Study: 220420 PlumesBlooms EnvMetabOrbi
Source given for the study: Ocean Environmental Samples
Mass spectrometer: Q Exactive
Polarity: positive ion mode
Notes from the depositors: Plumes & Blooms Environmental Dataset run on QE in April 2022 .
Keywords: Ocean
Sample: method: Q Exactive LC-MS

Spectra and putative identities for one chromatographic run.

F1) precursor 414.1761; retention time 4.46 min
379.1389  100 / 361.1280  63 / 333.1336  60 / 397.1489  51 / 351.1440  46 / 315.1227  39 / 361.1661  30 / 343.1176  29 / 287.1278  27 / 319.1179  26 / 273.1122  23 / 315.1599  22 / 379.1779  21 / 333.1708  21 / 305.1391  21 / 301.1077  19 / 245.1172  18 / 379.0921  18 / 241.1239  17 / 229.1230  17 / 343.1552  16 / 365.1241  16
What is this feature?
Likely formula C19H24O9 ([M+NH4]+, ion C19H28NO9+).
Fragment ions: 229.1230 = C15H17O2+; 245.1172 = C15H17O3+; 273.1122 = C16H17O4+; 287.1278 = C17H19O4+; 301.1077 = C17H17O5+; 305.1391 = C17H21O5+; 315.1227 = C18H19O5+; 319.1179 = C17H19O6+; 333.1336 = C18H21O6+; 343.1176 = C19H19O6+; 351.1440 = C18H23O7+; 361.1280 = C19H21O7+; 365.1241 = C18H21O8+; 379.1389 = C19H23O8+; 397.1489 = C19H25O9+

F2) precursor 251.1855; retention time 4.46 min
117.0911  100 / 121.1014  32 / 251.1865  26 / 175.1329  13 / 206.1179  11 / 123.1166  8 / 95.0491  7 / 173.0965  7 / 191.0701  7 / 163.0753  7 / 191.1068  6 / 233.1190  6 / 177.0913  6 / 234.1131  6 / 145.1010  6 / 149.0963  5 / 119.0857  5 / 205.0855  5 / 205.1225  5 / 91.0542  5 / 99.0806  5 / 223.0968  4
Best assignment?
Likely formula C12H26O5 ([M+H]+, ion C12H27O5+). Class: Organooxygen compounds.
Fragment ions: 91.0542 = C7H7+; 95.0491 = C6H7O+; 99.0806 = C6H11O+; 117.0911 = C6H13O2+; 119.0857 = C9H11+; 121.1014 = C9H13+; 123.1166 = C9H15+; 149.0963 = C10H13O+; 175.1329 = C9H19O3+; 251.1865 = precursor

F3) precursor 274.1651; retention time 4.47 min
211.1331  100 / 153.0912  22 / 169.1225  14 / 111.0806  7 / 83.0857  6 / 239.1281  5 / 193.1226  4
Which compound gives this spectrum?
The ion is C13H24NO5+.
Fragment ions: 83.0857 = C6H11+; 111.0806 = C7H11O+; 153.0912 = C9H13O2+; 169.1225 = C10H17O2+; 193.1226 = C12H17O2+; 211.1331 = C12H19O3+; 239.1281 = C13H19O4+

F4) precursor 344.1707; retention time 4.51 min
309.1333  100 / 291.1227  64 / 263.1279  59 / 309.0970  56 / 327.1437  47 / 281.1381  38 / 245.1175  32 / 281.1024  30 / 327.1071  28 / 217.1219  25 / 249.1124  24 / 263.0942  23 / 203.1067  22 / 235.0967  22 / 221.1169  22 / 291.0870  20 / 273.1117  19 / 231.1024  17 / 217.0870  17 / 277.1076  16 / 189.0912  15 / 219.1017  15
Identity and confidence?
Likely formula C16H22O7 ([M+NH4]+, ion C16H26NO7+).
Fragment ions: 189.0912 = C12H13O2+; 203.1067 = C13H15O2+; 217.0870 = C13H13O3+; 217.1219 = C14H17O2+; 219.1017 = C13H15O3+; 221.1169 = C13H17O3+; 231.1024 = C14H15O3+; 235.0967 = C13H15O4+; 245.1175 = C15H17O3+; 249.1124 = C14H17O4+; 263.1279 = C15H19O4+; 273.1117 = C16H17O4+; 277.1076 = C15H17O5+; 281.1024 = C14H17O6+; 281.1381 = C15H21O5+; 291.1227 = C16H19O5+; 309.1333 = C16H21O6+; 327.1437 = C16H23O7+

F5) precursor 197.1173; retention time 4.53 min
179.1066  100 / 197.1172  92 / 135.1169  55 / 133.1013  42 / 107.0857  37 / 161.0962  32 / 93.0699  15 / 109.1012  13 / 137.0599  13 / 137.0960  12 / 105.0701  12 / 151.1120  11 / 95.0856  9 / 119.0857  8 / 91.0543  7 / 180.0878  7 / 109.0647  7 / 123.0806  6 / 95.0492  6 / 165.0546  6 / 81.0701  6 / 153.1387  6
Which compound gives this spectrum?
[M+H]+, C11H16O3, CC1(C)CC(O)CC2(C)OC(=O)C=C12, Loliolide [level 2]. Belongs to Organoheterocyclic compounds > Benzofurans.
Fragment ions: 81.0701 = C6H9+; 91.0543 = C7H7+; 93.0699 = C7H9+; 95.0492 = C6H7O+; 95.0856 = C7H11+; 105.0701 = C8H9+; 107.0857 = C8H11+; 109.0647 = C7H9O+; 109.1012 = C8H13+; 119.0857 = C9H11+; 123.0806 = C8H11O+; 133.1013 = C10H13+; 135.1169 = C10H15+; 137.0599 = C8H9O2+; 137.0960 = C9H13O+; 151.1120 = C10H15O+; 161.0962 = C11H13O+; 179.1066 = C11H15O2+; 197.1172 = precursor

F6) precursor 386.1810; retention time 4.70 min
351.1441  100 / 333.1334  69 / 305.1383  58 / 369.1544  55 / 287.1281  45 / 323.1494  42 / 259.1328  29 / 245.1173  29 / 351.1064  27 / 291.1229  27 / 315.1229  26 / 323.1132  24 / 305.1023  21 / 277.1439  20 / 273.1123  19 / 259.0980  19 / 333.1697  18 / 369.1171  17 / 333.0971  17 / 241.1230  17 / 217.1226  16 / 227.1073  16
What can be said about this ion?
Likely formula C18H24O8 ([M+NH4]+, ion C18H28NO8+).
Fragment ions: 217.1226 = C14H17O2+; 227.1073 = C15H15O2+; 241.1230 = C16H17O2+; 245.1173 = C15H17O3+; 259.1328 = C16H19O3+; 273.1123 = C16H17O4+; 277.1439 = C16H21O4+; 287.1281 = C17H19O4+; 291.1229 = C16H19O5+; 305.1023 = C16H17O6+; 305.1383 = C17H21O5+; 315.1229 = C18H19O5+; 323.1132 = C16H19O7+; 323.1494 = C17H23O6+; 333.1334 = C18H21O6+; 351.1441 = C18H23O7+; 369.1544 = C18H25O8+

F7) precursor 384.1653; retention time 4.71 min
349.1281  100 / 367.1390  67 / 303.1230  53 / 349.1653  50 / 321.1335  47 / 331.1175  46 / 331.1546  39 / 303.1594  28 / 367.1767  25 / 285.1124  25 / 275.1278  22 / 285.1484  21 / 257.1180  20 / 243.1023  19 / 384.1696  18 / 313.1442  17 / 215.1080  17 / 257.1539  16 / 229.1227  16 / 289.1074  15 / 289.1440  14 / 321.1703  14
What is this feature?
Likely formula C18H22O8 ([M+NH4]+, ion C18H26NO8+).
Fragment ions: 229.1227 = C15H17O2+; 243.1023 = C15H15O3+; 257.1180 = C16H17O3+; 257.1539 = C17H21O2+; 275.1278 = C16H19O4+; 285.1124 = C17H17O4+; 289.1074 = C16H17O5+; 289.1440 = C17H21O4+; 303.1230 = C17H19O5+; 321.1335 = C17H21O6+; 331.1175 = C18H19O6+; 349.1281 = C18H21O7+; 367.1390 = C18H23O8+; 384.1696 = precursor

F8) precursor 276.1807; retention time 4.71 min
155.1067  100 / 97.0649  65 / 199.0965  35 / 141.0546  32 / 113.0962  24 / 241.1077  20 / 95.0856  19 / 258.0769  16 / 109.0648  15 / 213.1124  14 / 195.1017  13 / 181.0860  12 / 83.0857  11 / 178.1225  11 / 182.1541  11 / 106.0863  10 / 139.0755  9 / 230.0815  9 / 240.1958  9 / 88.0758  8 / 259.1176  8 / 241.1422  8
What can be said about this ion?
Likely formula C13H22O5 ([M+NH4]+, ion C13H26NO5+).
Fragment ions: 83.0857 = C6H11+; 95.0856 = C7H11+; 97.0649 = C6H9O+; 109.0648 = C7H9O+; 113.0962 = C7H13O+; 139.0755 = C8H11O2+; 141.0546 = C7H9O3+; 155.1067 = C9H15O2+; 178.1225 = C11H16NO+; 181.0860 = C10H13O3+; 182.1541 = C11H20NO+; 195.1017 = C11H15O3+; 199.0965 = C10H15O4+; 213.1124 = C11H17O4+

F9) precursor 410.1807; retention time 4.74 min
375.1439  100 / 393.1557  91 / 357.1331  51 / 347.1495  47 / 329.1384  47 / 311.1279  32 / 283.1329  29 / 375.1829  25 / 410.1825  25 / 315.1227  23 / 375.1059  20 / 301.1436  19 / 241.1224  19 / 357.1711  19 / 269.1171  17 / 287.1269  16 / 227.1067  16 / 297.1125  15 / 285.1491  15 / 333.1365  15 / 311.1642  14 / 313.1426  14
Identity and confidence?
Likely formula C20H24O8 ([M+NH4]+, ion C20H28NO8+).
Fragment ions: 227.1067 = C15H15O2+; 241.1224 = C16H17O2+; 269.1171 = C17H17O3+; 283.1329 = C18H19O3+; 285.1491 = C18H21O3+; 297.1125 = C18H17O4+; 301.1436 = C18H21O4+; 311.1279 = C19H19O4+; 315.1227 = C18H19O5+; 329.1384 = C19H21O5+; 347.1495 = C19H23O6+; 357.1331 = C20H21O6+; 375.1439 = C20H23O7+; 393.1557 = C20H25O8+; 410.1825 = precursor

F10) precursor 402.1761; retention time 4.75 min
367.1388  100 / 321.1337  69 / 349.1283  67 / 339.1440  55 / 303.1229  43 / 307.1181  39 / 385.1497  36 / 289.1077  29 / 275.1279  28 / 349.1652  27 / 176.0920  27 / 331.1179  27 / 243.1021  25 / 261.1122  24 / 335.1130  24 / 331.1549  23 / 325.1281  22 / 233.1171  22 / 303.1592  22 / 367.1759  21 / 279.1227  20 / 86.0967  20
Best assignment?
The ion is C18H28NO9+.
Fragment ions: 176.0920 = C7H14NO4+; 233.1171 = C14H17O3+; 243.1021 = C15H15O3+; 261.1122 = C15H17O4+; 275.1279 = C16H19O4+; 279.1227 = C15H19O5+; 289.1077 = C16H17O5+; 303.1229 = C17H19O5+; 307.1181 = C16H19O6+; 321.1337 = C17H21O6+; 325.1281 = C16H21O7+; 331.1179 = C18H19O6+; 335.1130 = C17H19O7+; 339.1440 = C17H23O7+; 349.1283 = C18H21O7+; 367.1388 = C18H23O8+; 385.1497 = C18H25O9+

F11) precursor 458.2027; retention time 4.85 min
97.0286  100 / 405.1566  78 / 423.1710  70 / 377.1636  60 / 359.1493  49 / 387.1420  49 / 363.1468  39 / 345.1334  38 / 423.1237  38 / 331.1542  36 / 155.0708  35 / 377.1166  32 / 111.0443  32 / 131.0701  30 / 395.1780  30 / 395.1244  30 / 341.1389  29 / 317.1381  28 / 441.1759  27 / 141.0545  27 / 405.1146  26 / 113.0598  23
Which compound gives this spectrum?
The ion is C21H32NO10+.
Fragment ions: 97.0286 = C5H5O2+; 111.0443 = C6H7O2+; 113.0598 = C6H9O2+; 131.0701 = C6H11O3+; 141.0545 = C7H9O3+; 155.0708 = C8H11O3+; 317.1381 = C18H21O5+; 331.1542 = C19H23O5+; 341.1389 = C20H21O5+; 345.1334 = C19H21O6+; 359.1493 = C20H23O6+; 441.1759 = C21H29O10+

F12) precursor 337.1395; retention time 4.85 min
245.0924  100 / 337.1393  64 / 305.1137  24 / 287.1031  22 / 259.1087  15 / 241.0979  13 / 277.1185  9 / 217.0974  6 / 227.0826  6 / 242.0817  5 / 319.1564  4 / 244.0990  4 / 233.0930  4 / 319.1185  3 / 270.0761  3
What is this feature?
The ion is C16H21N2O6+.
Fragment ions: 217.0974 = C12H13N2O2+; 227.0826 = C13H11N2O2+; 241.0979 = C14H13N2O2+; 242.0817 = C14H12NO3+; 245.0924 = C13H13N2O3+; 259.1087 = C14H15N2O3+; 277.1185 = C14H17N2O4+; 287.1031 = C15H15N2O4+; 305.1137 = C15H17N2O5+; 337.1393 = precursor

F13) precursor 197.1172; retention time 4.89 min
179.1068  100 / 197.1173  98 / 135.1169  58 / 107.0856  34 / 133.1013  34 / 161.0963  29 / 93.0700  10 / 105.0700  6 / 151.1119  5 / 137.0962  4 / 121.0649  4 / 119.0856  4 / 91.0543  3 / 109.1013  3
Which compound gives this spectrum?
Level 2: Loliolide | C11H16O3 | [M+H]+ | CC1(C)CC(O)CC2(C)OC(=O)C=C12 Regioisomers cannot be ruled out by MS2. Compound class: Organoheterocyclic compounds > Benzofurans.
Fragment ions: 91.0543 = C7H7+; 93.0700 = C7H9+; 105.0700 = C8H9+; 107.0856 = C8H11+; 109.1013 = C8H13+; 119.0856 = C9H11+; 121.0649 = C8H9O+; 133.1013 = C10H13+; 135.1169 = C10H15+; 137.0962 = C9H13O+; 151.1119 = C10H15O+; 161.0963 = C11H13O+; 179.1068 = C11H15O2+; 197.1173 = precursor

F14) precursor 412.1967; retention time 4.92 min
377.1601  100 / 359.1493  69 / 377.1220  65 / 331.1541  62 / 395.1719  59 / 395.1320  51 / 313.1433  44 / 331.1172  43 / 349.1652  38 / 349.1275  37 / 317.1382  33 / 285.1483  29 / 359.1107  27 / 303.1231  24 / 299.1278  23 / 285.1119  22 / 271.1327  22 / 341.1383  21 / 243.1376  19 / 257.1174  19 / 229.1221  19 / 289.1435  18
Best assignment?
Likely formula C20H26O8 ([M+NH4]+, ion C20H30NO8+).
Fragment ions: 229.1221 = C15H17O2+; 243.1376 = C16H19O2+; 271.1327 = C17H19O3+; 285.1119 = C17H17O4+; 285.1483 = C18H21O3+; 289.1435 = C17H21O4+; 299.1278 = C18H19O4+; 303.1231 = C17H19O5+; 313.1433 = C19H21O4+; 317.1382 = C18H21O5+; 331.1172 = C18H19O6+; 331.1541 = C19H23O5+; 341.1383 = C20H21O5+; 349.1652 = C19H25O6+; 359.1493 = C20H23O6+; 377.1601 = C20H25O7+

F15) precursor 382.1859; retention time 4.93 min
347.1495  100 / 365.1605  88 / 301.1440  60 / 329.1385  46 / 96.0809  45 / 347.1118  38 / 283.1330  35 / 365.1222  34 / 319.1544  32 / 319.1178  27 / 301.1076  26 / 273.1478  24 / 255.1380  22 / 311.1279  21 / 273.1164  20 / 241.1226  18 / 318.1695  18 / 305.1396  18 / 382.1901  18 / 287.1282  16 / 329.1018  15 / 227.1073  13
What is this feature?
The ion is C19H28NO7+.
Fragment ions: 241.1226 = C16H17O2+; 255.1380 = C17H19O2+; 283.1330 = C18H19O3+; 287.1282 = C17H19O4+; 301.1076 = C17H17O5+; 301.1440 = C18H21O4+; 305.1396 = C17H21O5+; 311.1279 = C19H19O4+; 318.1695 = C18H24NO4+; 319.1178 = C17H19O6+; 319.1544 = C18H23O5+; 329.1385 = C19H21O5+; 347.1495 = C19H23O6+; 365.1605 = C19H25O7+; 382.1901 = precursor

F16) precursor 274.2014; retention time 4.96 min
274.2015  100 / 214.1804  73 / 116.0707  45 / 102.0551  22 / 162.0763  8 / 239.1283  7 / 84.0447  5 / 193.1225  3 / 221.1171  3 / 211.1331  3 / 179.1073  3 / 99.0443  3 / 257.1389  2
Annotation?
Likely formula C14H27NO4 ([M+H]+, ion C14H28NO4+). Class: Carboxylic acids and derivatives.
Ranked candidates for C14H27NO4 [M+H]+: 3-[2-carboxyethyl(octyl)amino]propanoic acid, CCCCCCCCN(CCC(=O)O)CCC(=O)O, p=36%; 3-[2-carboxyethyl(2-ethylhexyl)amino]propanoic acid, CCCCC(CC)CN(CCC(=O)O)CCC(=O)O, p=18%; something else, p=46%
Fragment ions: 84.0447 = C4H6NO+; 102.0551 = C4H8NO2+; 116.0707 = C5H10NO2+; 162.0763 = C6H12NO4+; 179.1073 = C11H15O2+; 193.1225 = C12H17O2+; 211.1331 = C12H19O3+; 214.1804 = C12H24NO2+; 274.2015 = precursor

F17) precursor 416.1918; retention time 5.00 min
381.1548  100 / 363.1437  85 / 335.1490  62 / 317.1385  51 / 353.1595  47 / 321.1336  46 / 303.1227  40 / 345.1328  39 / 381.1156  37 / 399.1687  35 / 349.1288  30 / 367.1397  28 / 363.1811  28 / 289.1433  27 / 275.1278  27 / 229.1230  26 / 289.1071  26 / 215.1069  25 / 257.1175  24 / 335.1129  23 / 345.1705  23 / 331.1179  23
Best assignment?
Likely formula C19H26O9 ([M+NH4]+, ion C19H30NO9+).
Fragment ions: 215.1069 = C14H15O2+; 257.1175 = C16H17O3+; 275.1278 = C16H19O4+; 289.1071 = C16H17O5+; 289.1433 = C17H21O4+; 303.1227 = C17H19O5+; 317.1385 = C18H21O5+; 321.1336 = C17H21O6+; 331.1179 = C18H19O6+; 335.1129 = C17H19O7+; 335.1490 = C18H23O6+; 345.1328 = C19H21O6+; 349.1288 = C18H21O7+; 353.1595 = C18H25O7+; 363.1437 = C19H23O7+; 367.1397 = C18H23O8+; 381.1548 = C19H25O8+

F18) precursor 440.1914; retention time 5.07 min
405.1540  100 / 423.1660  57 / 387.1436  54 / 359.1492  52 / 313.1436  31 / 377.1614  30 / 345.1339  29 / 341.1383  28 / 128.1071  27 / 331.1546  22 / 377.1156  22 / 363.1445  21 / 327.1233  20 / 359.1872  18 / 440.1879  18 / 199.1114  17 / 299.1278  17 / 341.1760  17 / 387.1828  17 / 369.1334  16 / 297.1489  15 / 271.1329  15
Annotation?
The ion is C21H30NO9+.
Fragment ions: 199.1114 = C14H15O+; 271.1329 = C17H19O3+; 297.1489 = C19H21O3+; 299.1278 = C18H19O4+; 313.1436 = C19H21O4+; 327.1233 = C19H19O5+; 331.1546 = C19H23O5+; 341.1383 = C20H21O5+; 345.1339 = C19H21O6+; 359.1492 = C20H23O6+; 363.1445 = C19H23O7+; 369.1334 = C21H21O6+; 387.1436 = C21H23O7+; 405.1540 = C21H25O8+; 423.1660 = C21H27O9+; 440.1879 = precursor

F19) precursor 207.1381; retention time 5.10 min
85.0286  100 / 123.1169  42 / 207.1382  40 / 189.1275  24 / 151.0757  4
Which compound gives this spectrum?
The ion is C13H19O2+.
Fragment ions: 85.0286 = C4H5O2+; 123.1169 = C9H15+; 151.0757 = C9H11O2+; 189.1275 = C13H17O+; 207.1382 = precursor

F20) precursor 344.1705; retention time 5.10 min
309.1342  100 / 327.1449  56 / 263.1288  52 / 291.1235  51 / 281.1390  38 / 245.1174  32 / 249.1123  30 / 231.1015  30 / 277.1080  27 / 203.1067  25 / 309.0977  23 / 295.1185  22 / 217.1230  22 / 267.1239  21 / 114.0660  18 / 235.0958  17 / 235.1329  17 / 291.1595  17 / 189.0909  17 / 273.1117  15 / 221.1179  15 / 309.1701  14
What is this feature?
The ion is C16H26NO7+.
Fragment ions: 189.0909 = C12H13O2+; 203.1067 = C13H15O2+; 217.1230 = C14H17O2+; 221.1179 = C13H17O3+; 231.1015 = C14H15O3+; 235.0958 = C13H15O4+; 235.1329 = C14H19O3+; 245.1174 = C15H17O3+; 249.1123 = C14H17O4+; 263.1288 = C15H19O4+; 267.1239 = C14H19O5+; 273.1117 = C16H17O4+; 277.1080 = C15H17O5+; 281.1390 = C15H21O5+; 291.1235 = C16H19O5+; 295.1185 = C15H19O6+; 309.1342 = C16H21O6+; 327.1449 = C16H23O7+

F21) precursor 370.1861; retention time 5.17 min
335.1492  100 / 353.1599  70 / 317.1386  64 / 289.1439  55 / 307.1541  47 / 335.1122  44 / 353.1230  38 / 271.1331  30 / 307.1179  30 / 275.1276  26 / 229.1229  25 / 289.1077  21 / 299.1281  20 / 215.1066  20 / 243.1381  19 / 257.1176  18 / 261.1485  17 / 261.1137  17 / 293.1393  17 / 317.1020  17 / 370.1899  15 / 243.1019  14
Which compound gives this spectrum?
Likely formula C18H24O7 ([M+NH4]+, ion C18H28NO7+).
Fragment ions: 229.1229 = C15H17O2+; 243.1019 = C15H15O3+; 243.1381 = C16H19O2+; 257.1176 = C16H17O3+; 261.1485 = C16H21O3+; 271.1331 = C17H19O3+; 275.1276 = C16H19O4+; 289.1077 = C16H17O5+; 289.1439 = C17H21O4+; 293.1393 = C16H21O5+; 299.1281 = C18H19O4+; 307.1179 = C16H19O6+; 307.1541 = C17H23O5+; 317.1386 = C18H21O5+; 335.1492 = C18H23O6+; 353.1599 = C18H25O7+; 370.1899 = precursor

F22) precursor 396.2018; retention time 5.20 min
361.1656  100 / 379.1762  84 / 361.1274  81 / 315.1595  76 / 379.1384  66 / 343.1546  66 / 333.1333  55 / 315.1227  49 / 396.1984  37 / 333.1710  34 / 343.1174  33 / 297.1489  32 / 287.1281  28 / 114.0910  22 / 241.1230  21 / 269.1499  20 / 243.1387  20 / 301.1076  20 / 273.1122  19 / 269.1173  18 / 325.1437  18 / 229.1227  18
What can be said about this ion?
The ion is C20H30NO7+.
Fragment ions: 229.1227 = C15H17O2+; 243.1387 = C16H19O2+; 269.1173 = C17H17O3+; 287.1281 = C17H19O4+; 297.1489 = C19H21O3+; 301.1076 = C17H17O5+; 315.1227 = C18H19O5+; 315.1595 = C19H23O4+; 325.1437 = C20H21O4+; 333.1333 = C18H21O6+; 333.1710 = C19H25O5+; 343.1546 = C20H23O5+; 361.1656 = C20H25O6+; 379.1762 = C20H27O7+; 396.1984 = precursor

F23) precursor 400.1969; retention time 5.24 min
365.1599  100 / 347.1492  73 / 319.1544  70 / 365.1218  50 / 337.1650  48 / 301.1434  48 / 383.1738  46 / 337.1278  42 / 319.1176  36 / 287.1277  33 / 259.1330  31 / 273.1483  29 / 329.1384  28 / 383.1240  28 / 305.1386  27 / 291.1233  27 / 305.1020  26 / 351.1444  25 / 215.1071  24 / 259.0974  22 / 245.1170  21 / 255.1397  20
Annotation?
Likely formula C19H26O8 ([M+NH4]+, ion C19H30NO8+).
Fragment ions: 215.1071 = C14H15O2+; 259.1330 = C16H19O3+; 273.1483 = C17H21O3+; 287.1277 = C17H19O4+; 291.1233 = C16H19O5+; 301.1434 = C18H21O4+; 305.1020 = C16H17O6+; 305.1386 = C17H21O5+; 319.1176 = C17H19O6+; 319.1544 = C18H23O5+; 329.1384 = C19H21O5+; 337.1278 = C17H21O7+; 337.1650 = C18H25O6+; 347.1492 = C19H23O6+; 351.1444 = C18H23O7+; 365.1599 = C19H25O7+

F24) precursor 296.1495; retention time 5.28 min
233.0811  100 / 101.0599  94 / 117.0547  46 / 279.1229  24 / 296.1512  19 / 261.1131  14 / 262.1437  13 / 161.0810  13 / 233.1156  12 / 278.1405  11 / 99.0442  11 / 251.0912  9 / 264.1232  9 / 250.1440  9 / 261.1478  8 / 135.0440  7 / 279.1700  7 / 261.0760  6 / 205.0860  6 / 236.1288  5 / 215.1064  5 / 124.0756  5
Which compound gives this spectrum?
The ion is C15H22NO5+.
Fragment ions: 99.0442 = C5H7O2+; 101.0599 = C5H9O2+; 117.0547 = C5H9O3+; 135.0440 = C8H7O2+; 161.0810 = C7H13O4+; 205.0860 = C12H13O3+; 215.1064 = C14H15O2+; 233.0811 = C13H13O4+; 236.1288 = C13H18NO3+; 250.1440 = C14H20NO3+; 251.0912 = C13H15O5+; 261.1131 = C15H17O4+; 264.1232 = C14H18NO4+; 279.1229 = C15H19O5+; 296.1512 = precursor

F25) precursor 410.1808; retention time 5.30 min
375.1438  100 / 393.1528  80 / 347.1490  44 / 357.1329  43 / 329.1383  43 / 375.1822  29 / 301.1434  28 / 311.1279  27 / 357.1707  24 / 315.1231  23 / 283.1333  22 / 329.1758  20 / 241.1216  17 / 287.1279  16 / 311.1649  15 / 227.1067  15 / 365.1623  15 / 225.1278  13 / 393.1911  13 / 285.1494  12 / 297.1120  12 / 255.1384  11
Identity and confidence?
Likely formula C20H24O8 ([M+NH4]+, ion C20H28NO8+).
Fragment ions: 225.1278 = C16H17O+; 227.1067 = C15H15O2+; 255.1384 = C17H19O2+; 283.1333 = C18H19O3+; 285.1494 = C18H21O3+; 287.1279 = C17H19O4+; 297.1120 = C18H17O4+; 301.1434 = C18H21O4+; 311.1279 = C19H19O4+; 315.1231 = C18H19O5+; 329.1383 = C19H21O5+; 347.1490 = C19H23O6+; 357.1329 = C20H21O6+; 375.1438 = C20H23O7+
